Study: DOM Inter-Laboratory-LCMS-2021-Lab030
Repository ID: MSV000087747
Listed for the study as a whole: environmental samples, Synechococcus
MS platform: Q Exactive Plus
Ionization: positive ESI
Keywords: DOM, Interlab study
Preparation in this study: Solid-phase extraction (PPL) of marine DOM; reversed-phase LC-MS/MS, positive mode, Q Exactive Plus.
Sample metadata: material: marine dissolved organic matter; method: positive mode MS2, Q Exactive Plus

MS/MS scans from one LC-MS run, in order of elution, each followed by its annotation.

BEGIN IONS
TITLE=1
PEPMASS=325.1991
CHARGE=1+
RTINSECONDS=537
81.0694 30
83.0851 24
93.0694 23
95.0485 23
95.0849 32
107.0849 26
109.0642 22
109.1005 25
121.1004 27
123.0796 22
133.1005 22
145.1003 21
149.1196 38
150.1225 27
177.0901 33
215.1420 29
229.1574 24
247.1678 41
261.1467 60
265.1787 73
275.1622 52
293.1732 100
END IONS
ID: The ion is C18H29O5+.
Peaks: 293.1732 = C17H25O4+ (CH4O lost); 275.1622 = C17H23O3+ (CH6O2 lost); 265.1787 = C16H25O3+ (C2H4O2 lost); 261.1467 = C16H21O3+ (C2H8O2 lost); 247.1678 = C16H23O2+ (C2H6O3 lost); 229.1574 = C16H21O+ (C2H8O4 lost); 215.1420 = C15H19O+ (C3H10O4 lost); 177.0901 = C11H13O2+ (C7H16O3 lost); 145.1003 = C11H13+ (C7H16O5 lost); 133.1005 = C10H13+ (C8H16O5 lost); 123.0796 = C8H11O+; 121.1004 = C9H13+; 109.1005 = C8H13+; 109.0642 = C7H9O+; 107.0849 = C8H11+; 95.0849 = C7H11+; 95.0485 = C6H7O+; 93.0694 = C7H9+; 83.0851 = C6H11+; 81.0694 = C6H9+

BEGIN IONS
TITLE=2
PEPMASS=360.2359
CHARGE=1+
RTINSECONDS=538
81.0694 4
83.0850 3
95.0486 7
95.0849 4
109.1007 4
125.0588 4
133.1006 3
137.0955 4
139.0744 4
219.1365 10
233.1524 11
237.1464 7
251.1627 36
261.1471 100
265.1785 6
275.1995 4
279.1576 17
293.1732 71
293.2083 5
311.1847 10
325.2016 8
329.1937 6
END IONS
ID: Likely formula C18H30O6 ([M+NH4]+, ion C18H34NO6+).
Peaks: 329.1937 = C17H29O6+ (CH5N lost); 293.1732 = C17H25O4+ (CH9NO2 lost); 279.1576 = C16H23O4+ (C2H11NO2 lost); 265.1785 = C16H25O3+ (C2H9NO3 lost); 261.1471 = C16H21O3+ (C2H13NO3 lost); 251.1627 = C15H23O3+ (C3H11NO3 lost); 233.1524 = C15H21O2+ (C3H13NO4 lost); 137.0955 = C9H13O+; 125.0588 = C7H9O2+; 95.0849 = C7H11+; 95.0486 = C6H7O+

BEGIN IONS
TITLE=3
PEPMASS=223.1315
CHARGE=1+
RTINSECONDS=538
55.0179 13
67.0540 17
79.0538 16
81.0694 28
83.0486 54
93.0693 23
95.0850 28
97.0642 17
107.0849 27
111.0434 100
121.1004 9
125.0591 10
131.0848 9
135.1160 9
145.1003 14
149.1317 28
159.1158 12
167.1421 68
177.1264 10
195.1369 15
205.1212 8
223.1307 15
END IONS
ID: The ion is C13H19O3+.
Peaks: 223.1307 = precursor; 205.1212 = C13H17O2+ (H2O lost); 195.1369 = C12H19O2+ (CO lost); 177.1264 = C12H17O+ (CH2O2 lost); 167.1421 = C11H19O+ (C2O2 lost); 159.1158 = C12H15+ (CH2O2 + H2O lost); 149.1317 = C11H17+ (C2H2O3 lost); 145.1003 = C11H13+ (C2H6O3 lost); 135.1160 = C10H15+ (C3H4O3 lost); 131.0848 = C10H11+ (C3H8O3 lost); 125.0591 = C7H9O2+ (C6H10O lost); 121.1004 = C9H13+ (C4H6O3 lost); 111.0434 = C6H7O2+ (C7H12O lost); 107.0849 = C8H11+ (C5H8O3 lost); 97.0642 = C6H9O+ (C7H10O2 lost); 95.0850 = C7H11+ (C6H8O3 lost); 93.0693 = C7H9+ (C6H10O3 lost); 83.0486 = C5H7O+ (C8H12O2 lost); 81.0694 = C6H9+ (C7H10O3 lost); 79.0538 = C6H7+ (C7H12O3 lost); 67.0540 = C5H7+ (C8H12O3 lost); 55.0179 = C3H3O+ (C10H16O2 lost)

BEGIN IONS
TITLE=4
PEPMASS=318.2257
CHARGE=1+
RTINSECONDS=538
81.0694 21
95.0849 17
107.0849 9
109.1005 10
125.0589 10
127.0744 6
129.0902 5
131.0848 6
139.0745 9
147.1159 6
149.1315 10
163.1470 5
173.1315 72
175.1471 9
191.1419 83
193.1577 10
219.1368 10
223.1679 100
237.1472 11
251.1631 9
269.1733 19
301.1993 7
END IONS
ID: The ion is C16H32NO5+.
Peaks: 301.1993 = C16H29O5+ (NH3 lost); 269.1733 = C15H25O4+ (CH7NO lost); 251.1631 = C15H23O3+ (CH9NO2 lost); 237.1472 = C14H21O3+ (C2H11NO2 lost); 223.1679 = C14H23O2+ (C2H9NO3 lost); 219.1368 = C14H19O2+ (C2H13NO3 lost); 193.1577 = C13H21O+ (C3H11NO4 lost); 191.1419 = C13H19O+ (C3H13NO4 lost); 175.1471 = C13H19+ (C3H13NO5 lost); 173.1315 = C13H17+ (C3H15NO5 lost); 163.1470 = C12H19+ (C4H13NO5 lost); 149.1315 = C11H17+ (C5H15NO5 lost); 147.1159 = C11H15+ (C5H17NO5 lost); 139.0745 = C8H11O2+ (C8H21NO3 lost); 131.0848 = C10H11+ (C6H21NO5 lost); 129.0902 = C7H13O2+ (C9H19NO3 lost); 127.0744 = C7H11O2+ (C9H21NO3 lost); 125.0589 = C7H9O2+ (C9H23NO3 lost); 109.1005 = C8H13+; 107.0849 = C8H11+; 95.0849 = C7H11+; 81.0694 = C6H9+

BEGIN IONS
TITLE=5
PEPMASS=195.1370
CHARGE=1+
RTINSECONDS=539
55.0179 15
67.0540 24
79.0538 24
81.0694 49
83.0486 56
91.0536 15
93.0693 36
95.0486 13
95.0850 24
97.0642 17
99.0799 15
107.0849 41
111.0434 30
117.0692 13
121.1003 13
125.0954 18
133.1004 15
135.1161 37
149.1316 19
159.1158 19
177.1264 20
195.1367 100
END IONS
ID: The ion is C12H19O2+. May be an in-source fragment.
Peaks: 195.1367 = precursor; 177.1264 = C12H17O+ (H2O lost); 159.1158 = C12H15+ (2 H2O lost); 149.1316 = C11H17+ (CH2O2 lost); 135.1161 = C10H15+ (C2H4O2 lost); 133.1004 = C10H13+ (C2H6O2 lost); 125.0954 = C8H13O+ (C4H6O lost); 121.1003 = C9H13+ (C3H6O2 lost); 117.0692 = C9H9+ (C3H10O2 lost); 111.0434 = C6H7O2+ (C6H12 lost); 107.0849 = C8H11+ (C4H8O2 lost); 99.0799 = C6H11O+ (C6H8O lost); 97.0642 = C6H9O+ (C6H10O lost); 95.0850 = C7H11+ (C5H8O2 lost); 95.0486 = C6H7O+ (C6H12O lost); 93.0693 = C7H9+ (C5H10O2 lost); 91.0536 = C7H7+ (C5H12O2 lost); 83.0486 = C5H7O+ (C7H12O lost); 81.0694 = C6H9+ (C6H10O2 lost); 79.0538 = C6H7+ (C6H12O2 lost); 67.0540 = C5H7+ (C7H12O2 lost); 55.0179 = C3H3O+ (C9H16O lost)

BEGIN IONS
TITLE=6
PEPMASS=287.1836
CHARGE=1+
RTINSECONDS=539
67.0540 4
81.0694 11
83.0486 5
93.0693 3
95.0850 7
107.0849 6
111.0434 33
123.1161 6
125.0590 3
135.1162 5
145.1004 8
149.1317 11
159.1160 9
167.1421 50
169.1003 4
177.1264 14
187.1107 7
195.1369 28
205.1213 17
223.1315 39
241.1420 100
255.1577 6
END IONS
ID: Likely formula C15H26O5 ([M+H]+, ion C15H27O5+).
Peaks: 255.1577 = C14H23O4+ (CH4O lost); 241.1420 = C13H21O4+ (C2H6O lost); 223.1315 = C13H19O3+ (C2H8O2 lost); 205.1213 = C13H17O2+ (C2H10O3 lost); 195.1369 = C12H19O2+ (C3H8O3 lost); 187.1107 = C13H15O+ (C2H12O4 lost); 177.1264 = C12H17O+ (C3H10O4 lost); 167.1421 = C11H19O+ (C4H8O4 lost); 159.1160 = C12H15+ (C3H12O5 lost); 149.1317 = C11H17+ (C4H10O5 lost); 145.1004 = C11H13+ (C4H14O5 lost); 135.1162 = C10H15+ (C5H12O5 lost); 123.1161 = C9H15+ (C6H12O5 lost); 111.0434 = C6H7O2+ (C9H20O3 lost); 107.0849 = C8H11+ (C7H16O5 lost); 95.0850 = C7H11+ (C8H16O5 lost); 83.0486 = C5H7O+; 81.0694 = C6H9+; 67.0540 = C5H7+

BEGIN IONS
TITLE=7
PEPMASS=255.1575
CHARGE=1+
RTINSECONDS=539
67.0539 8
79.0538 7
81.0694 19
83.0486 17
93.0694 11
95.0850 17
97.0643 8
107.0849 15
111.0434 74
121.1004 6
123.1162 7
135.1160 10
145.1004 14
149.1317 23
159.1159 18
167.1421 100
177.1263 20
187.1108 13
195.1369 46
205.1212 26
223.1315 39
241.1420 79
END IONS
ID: The ion is C14H23O4+. May be an in-source fragment.
Peaks: 241.1420 = C13H21O4+ (CH2 lost); 223.1315 = C13H19O3+ (CH4O lost); 205.1212 = C13H17O2+ (CH6O2 lost); 195.1369 = C12H19O2+ (C2H4O2 lost); 187.1108 = C13H15O+ (CH8O3 lost); 177.1263 = C12H17O+ (C2H6O3 lost); 167.1421 = C11H19O+ (C3H4O3 lost); 159.1159 = C12H15+ (C2H8O4 lost); 149.1317 = C11H17+ (C3H6O4 lost); 145.1004 = C11H13+ (C3H10O4 lost); 135.1160 = C10H15+ (C4H8O4 lost); 123.1162 = C9H15+ (C5H8O4 lost); 121.1004 = C9H13+ (C5H10O4 lost); 111.0434 = C6H7O2+ (C8H16O2 lost); 107.0849 = C8H11+ (C6H12O4 lost); 97.0643 = C6H9O+ (C8H14O3 lost); 95.0850 = C7H11+ (C7H12O4 lost); 93.0694 = C7H9+ (C7H14O4 lost); 83.0486 = C5H7O+ (C9H16O3 lost); 81.0694 = C6H9+ (C8H14O4 lost); 79.0538 = C6H7+ (C8H16O4 lost); 67.0539 = C5H7+ (C9H16O4 lost)

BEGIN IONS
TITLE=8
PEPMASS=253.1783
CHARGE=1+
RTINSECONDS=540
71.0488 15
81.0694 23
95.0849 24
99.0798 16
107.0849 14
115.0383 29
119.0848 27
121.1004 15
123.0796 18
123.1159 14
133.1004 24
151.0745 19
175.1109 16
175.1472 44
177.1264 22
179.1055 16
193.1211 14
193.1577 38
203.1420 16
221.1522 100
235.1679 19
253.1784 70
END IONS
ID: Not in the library, but it fragments like Methyl jasmonate (CCC=CCC1C(=O)CCC1CC(=O)OC) offset by +28.0313 = +C2H4. Formula C15H24O3, [M+H]+. The link is tentative.
Peaks: 253.1784 = precursor; 235.1679 = C15H23O2+ (H2O lost); 221.1522 = C14H21O2+ (CH4O lost); 203.1420 = C14H19O+ (CH6O2 lost); 193.1577 = C13H21O+ (C2H4O2 lost); 193.1211 = C12H17O2+ (C3H8O lost); 179.1055 = C11H15O2+ (C4H10O lost); 177.1264 = C12H17O+ (C3H8O2 lost); 175.1472 = C13H19+ (C2H6O3 lost); 175.1109 = C12H15O+ (C3H10O2 lost); 151.0745 = C9H11O2+ (C6H14O lost); 133.1004 = C10H13+ (C5H12O3 lost); 123.1159 = C9H15+ (C6H10O3 lost); 123.0796 = C8H11O+ (C7H14O2 lost); 121.1004 = C9H13+ (C6H12O3 lost); 119.0848 = C9H11+ (C6H14O3 lost); 107.0849 = C8H11+ (C7H14O3 lost); 95.0849 = C7H11+ (C8H14O3 lost); 81.0694 = C6H9+ (C9H16O3 lost)

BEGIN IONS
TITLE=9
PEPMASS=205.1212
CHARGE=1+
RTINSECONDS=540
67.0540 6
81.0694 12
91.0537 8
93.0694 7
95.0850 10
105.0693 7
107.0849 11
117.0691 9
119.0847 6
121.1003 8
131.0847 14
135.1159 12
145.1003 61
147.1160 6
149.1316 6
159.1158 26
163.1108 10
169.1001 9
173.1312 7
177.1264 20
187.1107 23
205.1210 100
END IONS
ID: The ion is C13H17O2+. May be an in-source fragment. May be an in-source fragment of 6.
Peaks: 205.1210 = precursor; 187.1107 = C13H15O+ (H2O lost); 177.1264 = C12H17O+ (CO lost); 169.1001 = C13H13+ (2 H2O lost); 163.1108 = C11H15O+ (C2H2O lost); 159.1158 = C12H15+ (CH2O2 lost); 149.1316 = C11H17+ (C2O2 lost); 147.1160 = C11H15+ (C2H2O2 lost); 145.1003 = C11H13+ (C2H4O2 lost); 135.1159 = C10H15+ (C3H2O2 lost); 131.0847 = C10H11+ (C3H6O2 lost); 121.1003 = C9H13+ (C4H4O2 lost); 119.0847 = C9H11+ (C4H6O2 lost); 117.0691 = C9H9+ (C4H8O2 lost); 107.0849 = C8H11+ (C5H6O2 lost); 105.0693 = C8H9+ (C5H8O2 lost); 95.0850 = C7H11+ (C6H6O2 lost); 93.0694 = C7H9+ (C6H8O2 lost); 91.0537 = C7H7+ (C6H10O2 lost); 81.0694 = C6H9+ (C7H8O2 lost); 67.0540 = C5H7+ (C8H10O2 lost)

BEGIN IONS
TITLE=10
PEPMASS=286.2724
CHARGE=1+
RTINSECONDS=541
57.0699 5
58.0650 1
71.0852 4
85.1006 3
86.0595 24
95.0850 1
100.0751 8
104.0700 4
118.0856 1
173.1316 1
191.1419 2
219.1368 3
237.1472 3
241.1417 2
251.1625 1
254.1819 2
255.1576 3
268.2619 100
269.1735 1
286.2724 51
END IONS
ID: Likely formula C17H35NO2 ([M+H]+, ion C17H36NO2+).
Peaks: 286.2724 = precursor; 268.2619 = C17H34NO+ (H2O lost); 100.0751 = C5H10NO+ (C12H26O lost); 86.0595 = C4H8NO+; 71.0852 = C5H11+; 57.0699 = C4H9+

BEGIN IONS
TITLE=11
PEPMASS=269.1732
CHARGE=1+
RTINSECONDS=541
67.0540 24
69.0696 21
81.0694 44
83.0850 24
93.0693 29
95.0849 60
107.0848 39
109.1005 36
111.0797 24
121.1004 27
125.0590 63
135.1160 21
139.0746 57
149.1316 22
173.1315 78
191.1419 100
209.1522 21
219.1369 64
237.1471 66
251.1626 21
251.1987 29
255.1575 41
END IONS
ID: The ion is C15H25O4+.
Peaks: 255.1575 = C14H23O4+ (CH2 lost); 251.1626 = C15H23O3+ (H2O lost); 237.1471 = C14H21O3+ (CH4O lost); 219.1369 = C14H19O2+ (CH6O2 lost); 209.1522 = C13H21O2+ (C2H4O2 lost); 191.1419 = C13H19O+ (C2H6O3 lost); 173.1315 = C13H17+ (C2H8O4 lost); 149.1316 = C11H17+ (C4H8O4 lost); 139.0746 = C8H11O2+ (C7H14O2 lost); 135.1160 = C10H15+ (C5H10O4 lost); 125.0590 = C7H9O2+ (C8H16O2 lost); 121.1004 = C9H13+ (C6H12O4 lost); 111.0797 = C7H11O+ (C8H14O3 lost); 109.1005 = C8H13+ (C7H12O4 lost); 107.0848 = C8H11+ (C7H14O4 lost); 95.0849 = C7H11+ (C8H14O4 lost); 93.0693 = C7H9+ (C8H16O4 lost); 83.0850 = C6H11+ (C9H14O4 lost); 81.0694 = C6H9+ (C9H16O4 lost); 69.0696 = C5H9+; 67.0540 = C5H7+

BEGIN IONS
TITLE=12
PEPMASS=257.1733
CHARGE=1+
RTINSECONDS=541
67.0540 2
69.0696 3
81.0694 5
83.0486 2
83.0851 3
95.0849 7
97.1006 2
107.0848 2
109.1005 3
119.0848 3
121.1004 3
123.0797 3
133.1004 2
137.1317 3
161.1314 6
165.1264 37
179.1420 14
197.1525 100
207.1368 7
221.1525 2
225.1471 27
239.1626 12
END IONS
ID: Likely formula C14H24O4 ([M+H]+, ion C14H25O4+).
Peaks: 239.1626 = C14H23O3+ (H2O lost); 225.1471 = C13H21O3+ (CH4O lost); 207.1368 = C13H19O2+ (CH6O2 lost); 197.1525 = C12H21O2+ (C2H4O2 lost); 179.1420 = C12H19O+ (C2H6O3 lost); 165.1264 = C11H17O+ (C3H8O3 lost); 161.1314 = C12H17+ (C2H8O4 lost); 95.0849 = C7H11+ (C7H14O4 lost); 81.0694 = C6H9+ (C8H16O4 lost)

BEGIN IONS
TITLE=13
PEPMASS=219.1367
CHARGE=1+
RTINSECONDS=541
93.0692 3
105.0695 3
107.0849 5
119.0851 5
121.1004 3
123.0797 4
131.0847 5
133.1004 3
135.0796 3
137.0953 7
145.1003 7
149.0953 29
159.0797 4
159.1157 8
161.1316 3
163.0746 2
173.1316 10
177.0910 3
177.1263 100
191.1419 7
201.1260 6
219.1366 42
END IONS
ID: The ion is C14H19O2+.
Peaks: 219.1366 = precursor; 201.1260 = C14H17O+ (H2O lost); 191.1419 = C13H19O+ (CO lost); 177.1263 = C12H17O+ (C2H2O lost); 173.1316 = C13H17+ (CH2O2 lost); 159.1157 = C12H15+ (C2H4O2 lost); 159.0797 = C11H11O+ (C3H8O lost); 149.0953 = C10H13O+ (C4H6O lost); 145.1003 = C11H13+ (C3H6O2 lost); 137.0953 = C9H13O+ (C5H6O lost); 131.0847 = C10H11+ (C4H8O2 lost); 119.0851 = C9H11+ (C5H8O2 lost); 107.0849 = C8H11+ (C6H8O2 lost)

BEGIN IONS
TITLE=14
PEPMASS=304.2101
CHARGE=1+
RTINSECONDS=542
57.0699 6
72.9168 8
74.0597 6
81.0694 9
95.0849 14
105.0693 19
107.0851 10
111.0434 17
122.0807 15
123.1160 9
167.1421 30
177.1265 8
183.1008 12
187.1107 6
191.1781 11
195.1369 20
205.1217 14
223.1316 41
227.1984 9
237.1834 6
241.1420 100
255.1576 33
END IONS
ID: Likely formula C15H26O5 ([M+NH4]+, ion C15H30NO5+).
Peaks: 255.1576 = C14H23O4+ (CH7NO lost); 241.1420 = C13H21O4+ (C2H9NO lost); 227.1984 = C14H27O2+ (CH3NO3 lost); 223.1316 = C13H19O3+ (C2H11NO2 lost); 205.1217 = C13H17O2+ (C2H13NO3 lost); 195.1369 = C12H19O2+ (C3H11NO3 lost); 191.1781 = C14H23+ (CH7NO5 lost); 187.1107 = C13H15O+ (C2H15NO4 lost); 177.1265 = C12H17O+ (C3H13NO4 lost); 167.1421 = C11H19O+ (C4H11NO4 lost); 123.1160 = C9H15+ (C6H15NO5 lost); 111.0434 = C6H7O2+ (C9H23NO3 lost); 107.0851 = C8H11+ (C7H19NO5 lost); 105.0693 = C8H9+ (C7H21NO5 lost); 95.0849 = C7H11+; 81.0694 = C6H9+; 57.0699 = C4H9+

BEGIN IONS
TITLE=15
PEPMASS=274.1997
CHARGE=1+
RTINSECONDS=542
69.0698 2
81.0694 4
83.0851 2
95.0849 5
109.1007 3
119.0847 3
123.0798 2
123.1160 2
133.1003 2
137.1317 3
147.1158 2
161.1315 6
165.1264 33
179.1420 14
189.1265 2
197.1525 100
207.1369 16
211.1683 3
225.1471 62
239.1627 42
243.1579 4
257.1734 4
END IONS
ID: The ion is C14H28NO4+. Another ion of the same compound would help confirm this.
Peaks: 257.1734 = C14H25O4+ (NH3 lost); 243.1579 = C13H23O4+ (CH5N lost); 239.1627 = C14H23O3+ (H2O + NH3 lost); 225.1471 = C13H21O3+ (CH7NO lost); 207.1369 = C13H19O2+ (CH9NO2 lost); 197.1525 = C12H21O2+ (C2H7NO2 lost); 179.1420 = C12H19O+ (C2H9NO3 lost); 165.1264 = C11H17O+ (C3H11NO3 lost); 161.1315 = C12H17+ (C2H11NO4 lost); 95.0849 = C7H11+ (C7H17NO4 lost)

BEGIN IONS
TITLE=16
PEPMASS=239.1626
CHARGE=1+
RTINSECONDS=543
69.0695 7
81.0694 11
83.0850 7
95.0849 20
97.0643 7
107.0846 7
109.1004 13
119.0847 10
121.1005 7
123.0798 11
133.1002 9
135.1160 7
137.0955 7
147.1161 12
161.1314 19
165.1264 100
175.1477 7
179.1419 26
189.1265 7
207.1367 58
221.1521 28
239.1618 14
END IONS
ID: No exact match. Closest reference: Methyl jasmonate, CCC=CCC1C(=O)CCC1CC(=O)OC ([M+H]+ 225.1485), shifted by +14.0157 (+CH2). So [M+H]+ of C14H22O3. Suggests one more CH2 (methylated form or homolog). Treat the relationship as a lead only. Possibly an in-source product of 15.
Peaks: 239.1618 = precursor; 221.1521 = C14H21O2+ (H2O lost); 207.1367 = C13H19O2+ (CH4O lost); 189.1265 = C13H17O+ (CH6O2 lost); 179.1419 = C12H19O+ (C2H4O2 lost); 175.1477 = C13H19+ (CH2O2 + H2O lost); 165.1264 = C11H17O+ (C3H6O2 lost); 161.1314 = C12H17+ (C2H6O3 lost); 147.1161 = C11H15+ (C3H8O3 lost); 137.0955 = C9H13O+ (C5H10O2 lost); 135.1160 = C10H15+ (C4H8O3 lost); 133.1002 = C10H13+ (C4H10O3 lost); 123.0798 = C8H11O+ (C6H12O2 lost); 121.1005 = C9H13+ (C5H10O3 lost); 119.0847 = C9H11+ (C5H12O3 lost); 109.1004 = C8H13+ (C6H10O3 lost); 107.0846 = C8H11+ (C6H12O3 lost); 97.0643 = C6H9O+ (C8H14O2 lost); 95.0849 = C7H11+ (C7H12O3 lost); 83.0850 = C6H11+ (C8H12O3 lost); 81.0694 = C6H9+ (C8H14O3 lost); 69.0695 = C5H9+ (C9H14O3 lost)

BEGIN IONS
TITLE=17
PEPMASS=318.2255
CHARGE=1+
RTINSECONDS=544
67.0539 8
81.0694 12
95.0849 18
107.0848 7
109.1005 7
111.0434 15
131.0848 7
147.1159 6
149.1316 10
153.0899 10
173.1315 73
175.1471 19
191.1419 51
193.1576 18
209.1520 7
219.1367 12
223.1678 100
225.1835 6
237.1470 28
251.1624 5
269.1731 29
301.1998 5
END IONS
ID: The ion is C16H32NO5+.
Peaks: 301.1998 = C16H29O5+ (NH3 lost); 269.1731 = C15H25O4+ (CH7NO lost); 251.1624 = C15H23O3+ (CH9NO2 lost); 237.1470 = C14H21O3+ (C2H11NO2 lost); 225.1835 = C14H25O2+ (C2H7NO3 lost); 223.1678 = C14H23O2+ (C2H9NO3 lost); 219.1367 = C14H19O2+ (C2H13NO3 lost); 209.1520 = C13H21O2+ (C3H11NO3 lost); 193.1576 = C13H21O+ (C3H11NO4 lost); 191.1419 = C13H19O+ (C3H13NO4 lost); 175.1471 = C13H19+ (C3H13NO5 lost); 173.1315 = C13H17+ (C3H15NO5 lost); 153.0899 = C9H13O2+ (C7H19NO3 lost); 149.1316 = C11H17+ (C5H15NO5 lost); 147.1159 = C11H15+ (C5H17NO5 lost); 131.0848 = C10H11+ (C6H21NO5 lost); 111.0434 = C6H7O2+; 109.1005 = C8H13+; 107.0848 = C8H11+; 95.0849 = C7H11+; 81.0694 = C6H9+; 67.0539 = C5H7+

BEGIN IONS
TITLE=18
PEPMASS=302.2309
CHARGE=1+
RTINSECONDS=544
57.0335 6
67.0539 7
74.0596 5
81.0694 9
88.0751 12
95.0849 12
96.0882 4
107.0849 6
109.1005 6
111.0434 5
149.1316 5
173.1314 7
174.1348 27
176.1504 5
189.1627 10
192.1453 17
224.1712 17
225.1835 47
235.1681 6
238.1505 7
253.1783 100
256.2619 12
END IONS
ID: Likely formula C16H28O4 ([M+NH4]+, ion C16H32NO4+).
Peaks: 253.1783 = C15H25O3+ (CH7NO lost); 235.1681 = C15H23O2+ (CH9NO2 lost); 225.1835 = C14H25O2+ (C2H7NO2 lost); 189.1627 = C14H21+ (C2H11NO4 lost); 173.1314 = C13H17+ (C3H15NO4 lost); 149.1316 = C11H17+ (C5H15NO4 lost); 111.0434 = C6H7O2+ (C10H25NO2 lost); 109.1005 = C8H13+ (C8H19NO4 lost); 107.0849 = C8H11+ (C8H21NO4 lost); 95.0849 = C7H11+; 81.0694 = C6H9+; 67.0539 = C5H7+; 57.0335 = C3H5O+

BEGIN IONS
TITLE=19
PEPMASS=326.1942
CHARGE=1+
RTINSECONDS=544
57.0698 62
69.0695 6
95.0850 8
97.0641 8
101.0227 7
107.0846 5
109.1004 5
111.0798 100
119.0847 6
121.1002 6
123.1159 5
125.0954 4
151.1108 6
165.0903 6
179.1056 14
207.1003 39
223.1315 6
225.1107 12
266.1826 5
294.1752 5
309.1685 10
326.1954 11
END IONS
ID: Best ion formula, uncertain: C17H28NO5+.
Peaks: 326.1954 = precursor; 309.1685 = C17H25O5+ (NH3 lost); 225.1107 = C12H17O4+ (C5H11NO lost); 223.1315 = C13H19O3+ (C4H9NO2 lost); 207.1003 = C12H15O3+ (C5H13NO2 lost); 179.1056 = C11H15O2+ (C6H13NO3 lost); 165.0903 = C10H13O2+ (C7H15NO3 lost); 151.1108 = C10H15O+ (C7H13NO4 lost); 125.0954 = C8H13O+; 123.1159 = C9H15+; 121.1002 = C9H13+; 119.0847 = C9H11+; 111.0798 = C7H11O+; 109.1004 = C8H13+; 107.0846 = C8H11+; 101.0227 = C4H5O3+; 97.0641 = C6H9O+; 95.0850 = C7H11+; 69.0695 = C5H9+; 57.0698 = C4H9+

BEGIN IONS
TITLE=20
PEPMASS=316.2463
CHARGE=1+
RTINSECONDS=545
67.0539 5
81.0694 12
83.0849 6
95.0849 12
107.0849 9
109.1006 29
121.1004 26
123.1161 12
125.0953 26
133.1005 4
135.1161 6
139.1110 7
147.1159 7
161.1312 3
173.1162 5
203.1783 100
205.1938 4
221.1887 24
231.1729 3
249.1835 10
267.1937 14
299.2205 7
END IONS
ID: The ion is C17H34NO4+.
Peaks: 299.2205 = C17H31O4+ (NH3 lost); 267.1937 = C16H27O3+ (CH7NO lost); 249.1835 = C16H25O2+ (CH9NO2 lost); 221.1887 = C15H25O+ (C2H9NO3 lost); 205.1938 = C15H25+ (C2H9NO4 lost); 203.1783 = C15H23+ (C2H11NO4 lost); 173.1162 = C9H17O3+ (C8H17NO lost); 147.1159 = C11H15+ (C6H19NO4 lost); 139.1110 = C9H15O+ (C8H19NO3 lost); 135.1161 = C10H15+ (C7H19NO4 lost); 125.0953 = C8H13O+ (C9H21NO3 lost); 123.1161 = C9H15+ (C8H19NO4 lost); 121.1004 = C9H13+ (C8H21NO4 lost); 109.1006 = C8H13+; 107.0849 = C8H11+; 95.0849 = C7H11+; 83.0849 = C6H11+; 81.0694 = C6H9+; 67.0539 = C5H7+
